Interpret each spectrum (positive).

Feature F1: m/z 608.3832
> 337.1821 4.94
> 261.1300 14.83
> 133.0862 65.82 C6H13O3+
> 89.0586 100.00 C4H9O2+
> 87.0431 19.85 C4H7O2+
Assignment: HO-PEG13-OH, OCCOCCOCCOCCOCCOCCOCCOCCOCCOCCOCCOCCOCCO or a close isomer (C26H54O14, [M+NH4]+). Confidence 0.95. Eluted at 273 s.
Structure candidates for C26H54O14 [M+NH4]+, most likely first: HO-PEG13-OH, OCCOCCOCCOCCOCCOCCOCCOCCOCCOCCOCCOCCOCCO, p=0.48 | none of these, p=0.52

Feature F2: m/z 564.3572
> 548.3277 38.35 C23H50NO13+
> 547.3368 18.66
> 503.3100 21.26
> 445.2287 23.74
> 397.2433 9.20
> 222.1401 22.86 C17H18+•
> 221.1344 21.04
> 178.1109 28.54
> 177.1147 25.15 C11H15NO+•
> 134.0872 21.18
> 133.0848 55.42 C6H13O3+
> 89.0590 100.00 C4H9O2+
> 87.0438 42.55 C4H7O2+
Assignment: Composition C24H54NO13+; not identified further. Likely class: Organooxygen compounds. Confidence 1.00. Eluted at 273 s.

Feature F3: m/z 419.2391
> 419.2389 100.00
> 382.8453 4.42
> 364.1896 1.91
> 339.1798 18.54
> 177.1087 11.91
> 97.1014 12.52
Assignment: Not annotated. Eluted at 279 s.

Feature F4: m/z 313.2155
> 298.1515 21.20
> 268.2102 16.98
> 267.2106 68.41 C20H27+
> 239.1786 25.27 C18H23+
> 226.1666 35.67
> 225.1622 100.00 C17H21+
> 213.1623 12.56 C16H21+
> 211.1478 51.86 C16H19+
> 197.1319 32.23 C15H17+
> 185.1306 32.64
> 171.1129 14.05
> 169.0995 30.86
> 159.0802 15.23 C11H11O+
> 158.1027 19.25
> 147.1169 89.16 C11H15+
> 128.0605 15.61
> 115.0744 43.41 C6H11O2+
> 57.0331 21.98 C3H5O+
Assignment: Composition C21H29O2+; not identified further. Likely class: Prenol lipids. Confidence 1.00. Eluted at 317 s.

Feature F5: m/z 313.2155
> 197.1329 35.21 C15H17+
> 183.1162 66.41 C14H15+
> 171.1166 56.40 C13H15+
> 159.1166 95.51 C12H15+
> 147.1174 77.39 C11H15+
> 146.1044 66.36
> 143.0861 65.53 C11H11+
> 131.0845 100.00 C10H11+
> 117.0682 42.87
> 115.0544 37.40 C9H7+
> 109.1023 50.59
> 107.0836 46.17
> 105.0710 43.19
> 80.0569 41.14
> 69.0700 71.04 C5H9+
> 69.0323 58.64
> 57.0700 38.09 C4H9+
> 55.0537 48.56 C4H7+
Assignment: Composition C21H29O2+; not identified further. Confidence 0.98. Eluted at 301 s.
Structure candidates for C21H28O2 [M+H]+, most likely first: dydrogesterone, CC(=O)C1CCC2C3C=CC4=CC(=O)CCC4(C)C3CCC12C, p=0.19 | none of these, p=0.81

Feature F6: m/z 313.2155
> 182.1028 30.83
> 181.1003 40.04 C14H13+
> 156.0925 39.62 C12H12+•
> 155.0847 68.55 C12H11+
> 153.0687 63.96 C12H9+
> 143.0904 40.75
> 142.0775 33.54 C11H10+•
> 141.0698 75.49 C11H9+
> 131.0851 100.00 C10H11+
> 129.0693 56.79 C10H9+
> 128.0618 51.81 C10H8+•
> 105.0684 84.08
> 95.0844 46.07 C7H11+
> 91.0545 33.40 C7H7+
> 81.0692 35.91 C6H9+
> 67.0546 81.05 C5H7+
> 59.0506 45.09
> 55.0534 91.31 C4H7+
Assignment: Composition C21H29O2+; not identified further. Confidence 0.99. Eluted at 320 s.

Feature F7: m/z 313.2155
> 313.2144 30.32 C21H29O2+ (precursor)
> 295.2056 18.69 C21H27O+
> 267.2102 100.00 C20H27+
> 235.1478 16.33 C18H19+
> 225.1634 50.15 C17H21+
> 211.1478 57.86 C16H19+
> 187.1473 31.45 C14H19+
> 187.1117 39.18 C13H15O+
> 185.1306 16.47
> 173.1341 20.67
> 171.1159 32.81 C13H15+
> 169.1006 35.69 C13H13+
> 157.1024 18.55
> 147.1166 96.34 C11H15+
> 109.0644 16.59 C7H9O+
> 95.0862 26.61 C7H11+
> 85.0643 17.00 C5H9O+
> 69.0690 18.35 C5H9+
Assignment: Composition C21H29O2+; not identified further. Confidence 1.00. Eluted at 320 s.

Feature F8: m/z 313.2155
> 313.2154 26.25 C21H29O2+ (precursor)
> 268.2132 30.71
> 267.2107 100.00 C20H27+
> 236.1518 14.89
> 225.1620 71.09 C17H21+
> 213.1243 20.53
> 211.1464 79.79
> 187.1476 14.65 C14H19+
> 187.1107 24.89 C13H15O+
> 173.1322 46.31 C13H17+
> 171.1170 19.71 C13H15+
> 169.1006 53.47 C13H13+
> 159.1181 33.13
> 155.0832 14.75
> 151.1101 19.26
> 147.1156 92.09 C11H15+
> 115.0742 25.68
> 85.0641 15.55 C5H9O+
Assignment: Composition C21H29O2+; not identified further. Confidence 1.00. Eluted at 319 s.

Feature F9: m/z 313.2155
> 213.1274 31.15 C15H17O+
> 211.1494 28.76
> 206.9049 32.37
> 197.0609 33.91
> 183.1023 15.59
> 181.1008 17.43 C14H13+
> 170.1093 31.59 C13H14+•
> 168.0905 25.98
> 144.0909 19.51
> 143.0818 60.60
> 140.0474 32.59
> 129.0703 70.70 C10H9+
> 129.0492 25.02
> 115.0536 88.53 C9H7+
> 105.0694 100.00 C8H9+
> 91.0535 92.14 C7H7+
> 79.0568 21.20
> 57.0703 44.19 C4H9+
Assignment: Composition C21H29O2+; not identified further. Confidence 0.96. Eluted at 295 s.

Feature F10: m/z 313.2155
> 211.1468 92.53 C16H19+
> 197.1303 62.84
> 169.1004 54.83 C13H13+
> 160.1086 38.96
> 156.0931 33.67 C12H12+•
> 155.0834 45.53
> 147.1161 56.84 C11H15+
> 145.1009 46.85 C11H13+
> 143.0844 73.10 C11H11+
> 142.0763 80.52
> 141.0686 54.69
> 133.1003 48.61 C10H13+
> 131.0833 52.49
> 109.1019 38.77 C8H13+
> 105.0702 58.79 C8H9+
> 95.0851 100.00 C7H11+
> 69.0697 58.69 C5H9+
> 57.0332 35.79 C3H5O+
Assignment: Composition C21H29O2+; not identified further. Confidence 0.99. Eluted at 318 s.

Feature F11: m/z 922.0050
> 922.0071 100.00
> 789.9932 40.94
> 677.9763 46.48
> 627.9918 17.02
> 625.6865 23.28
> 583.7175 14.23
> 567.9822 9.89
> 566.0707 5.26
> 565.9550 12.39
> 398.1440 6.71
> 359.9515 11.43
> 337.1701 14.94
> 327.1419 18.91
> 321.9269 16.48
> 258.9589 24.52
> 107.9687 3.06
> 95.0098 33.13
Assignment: Not annotated. Eluted at 254 s.

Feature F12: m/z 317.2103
> 235.1404 29.66
> 224.1485 16.26
> 189.1069 5.04
> 183.1135 28.44
> 169.8734 17.94
> 169.0638 19.45 C12H9O+
> 156.0929 41.82 C12H12+•
> 155.0879 5.54
> 145.0632 28.66
> 119.0855 37.35 C9H11+
> 96.9283 13.57
> 93.0675 10.52
> 91.0543 100.00 C7H7+
> 77.0390 43.95 C6H5+
> 69.0687 18.40
> 67.0551 18.52 C5H7+
> 57.0699 29.79 C4H9+
> 55.0539 28.98 C4H7+
Assignment: Composition C20H29O3+; not identified further. Confidence 0.99. Eluted at 291 s.
Structure candidates for C20H32O5 [M+H-2H2O]+, most likely first: PGI2, CCCCCC(O)C=CC1C(O)CC2OC(=CCCCC(=O)O)CC21, p=0.23 | Prostaglandin H2, CCCCCC(O)C=CC1C2CC(OO2)C1CC=CCCCC(=O)O, p=0.04 | PGD2 (LMFA03010004), CCCCCC(O)C=CC1C(=O)CC(O)C1CC=CCCCC(=O)O, p=0.03 | none of these, p=0.70

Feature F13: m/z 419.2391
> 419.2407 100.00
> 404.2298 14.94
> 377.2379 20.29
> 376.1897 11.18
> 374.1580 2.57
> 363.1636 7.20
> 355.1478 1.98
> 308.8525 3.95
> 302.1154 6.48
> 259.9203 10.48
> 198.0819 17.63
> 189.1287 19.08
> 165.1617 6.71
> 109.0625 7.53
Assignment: No confident match or formula. Eluted at 277 s.

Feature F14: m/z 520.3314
> 503.2848 4.05
> 486.1147 16.98
> 235.1814 5.18
> 148.0500 7.34
> 133.0832 14.28
> 89.0595 100.00 C4H9O2+ from *CCOCCO
> 87.0439 30.05 C4H7O2+
> 73.0651 5.34 C4H9O+
Assignment: C22H46O12, seen as [M+NH4]+; assigned to undecaethylene glycol, OCCOCCOCCOCCOCCOCCOCCOCCOCCOCCOCCO. Confidence 0.91. Eluted at 244 s.
Structure candidates for C22H46O12 [M+NH4]+, most likely first: undecaethylene glycol, OCCOCCOCCOCCOCCOCCOCCOCCOCCOCCOCCO, p=0.91 | none of these, p=0.09

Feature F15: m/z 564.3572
> 549.9962 11.07
> 549.1688 17.85
> 548.3289 31.67 C23H50NO13+
> 547.3610 5.70
> 547.3366 28.61
> 530.3268 22.20
> 521.1353 23.05
> 374.9717 10.53
> 266.1631 13.29
> 147.0625 3.30
> 133.0854 99.71 C6H13O3+
> 89.0586 100.00 C4H9O2+
Assignment: Composition C24H54NO13+; not identified further. Likely class: Organooxygen compounds. Confidence 1.00. Eluted at 261 s.

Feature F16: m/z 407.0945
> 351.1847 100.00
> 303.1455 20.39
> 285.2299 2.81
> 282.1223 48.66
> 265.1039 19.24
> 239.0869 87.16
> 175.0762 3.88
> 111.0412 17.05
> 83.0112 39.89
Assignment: No confident match or formula. Eluted at 262 s.

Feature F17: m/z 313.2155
> 211.1489 56.45 C16H19+
> 187.1083 31.20
> 169.1011 66.31 C13H13+
> 168.0928 39.40 C13H12+•
> 156.0935 28.47 C12H12+•
> 155.0842 70.31
> 147.1174 39.87 C11H15+
> 145.1015 57.91 C11H13+
> 143.0850 39.40 C11H11+
> 133.0997 56.45
> 131.0856 56.59 C10H11+
> 129.0693 64.79 C10H9+
> 128.0609 35.42 C10H8+•
> 105.0691 100.00 C8H9+
> 95.0851 50.00 C7H11+
> 93.0685 38.84
> 69.0703 43.14 C5H9+
> 59.0494 43.65 C3H7O+
Assignment: Composition C21H29O2+; not identified further. Confidence 1.00. Eluted at 319 s.

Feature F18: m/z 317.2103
> 238.8718 12.81
> 178.0757 26.44
> 155.0853 77.59 C12H11+
> 131.0866 70.46
> 119.0850 76.27 C9H11+
> 110.0720 37.04
> 93.0693 29.44 C7H9+
> 91.0541 38.38 C7H7+
> 79.0525 10.67
> 60.0436 31.62
> 55.0540 100.00 C4H7+
Assignment: Composition C20H29O3+; not identified further. Confidence 0.95. Eluted at 293 s.
Structure candidates for C20H32O5 [M+H-2H2O]+, most likely first: PGI2, CCCCCC(O)C=CC1C(O)CC2OC(=CCCCC(=O)O)CC21, p=0.30 | PGD2 (LMFA03010004), CCCCCC(O)C=CC1C(=O)CC(O)C1CC=CCCCC(=O)O, p=0.10 | none of these, p=0.60

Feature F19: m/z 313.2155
> 313.2140 43.41 C21H29O2+ (precursor)
> 277.1957 14.82 C21H25+
> 268.2149 28.59
> 267.2087 100.00 C20H27+
> 239.1789 17.52 C18H23+
> 225.1639 90.09 C17H21+
> 211.1470 65.14 C16H19+
> 173.1322 26.27 C13H17+
> 171.1145 20.28
> 169.1001 39.33 C13H13+
> 159.1171 35.79 C12H15+
> 157.1026 18.79
> 147.1163 71.48 C11H15+
> 145.1006 14.69 C11H13+
> 123.0782 16.48
> 115.0740 46.02
> 84.9580 18.54
> 83.0853 17.49 C6H11+
Assignment: Composition C21H29O2+; not identified further. Confidence 1.00. Eluted at 316 s.

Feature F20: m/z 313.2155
> 313.2146 100.00 C21H29O2+ (precursor)
> 280.1473 6.49
> 269.2161 9.72
> 269.1885 42.99 C19H25O+
> 268.2133 7.39
> 267.1365 15.11
> 251.1751 7.01
> 245.1126 18.93
> 230.9407 9.89
> 215.1460 9.35
> 213.1301 7.15
> 167.1056 10.76 C10H15O2+
> 159.1159 43.70 C12H15+
> 145.1043 14.64
> 93.0693 6.16 C7H9+
> 85.0640 7.45 C5H9O+
> 81.0699 17.82 C6H9+
> 74.0600 15.23
Assignment: Composition C21H29O2+; not identified further. Confidence 0.93. Eluted at 289 s.

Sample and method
Sample origin: Tolypocladium inflatum
Mass spectrometer: 6545 Q-TOF LC/MS
Preparation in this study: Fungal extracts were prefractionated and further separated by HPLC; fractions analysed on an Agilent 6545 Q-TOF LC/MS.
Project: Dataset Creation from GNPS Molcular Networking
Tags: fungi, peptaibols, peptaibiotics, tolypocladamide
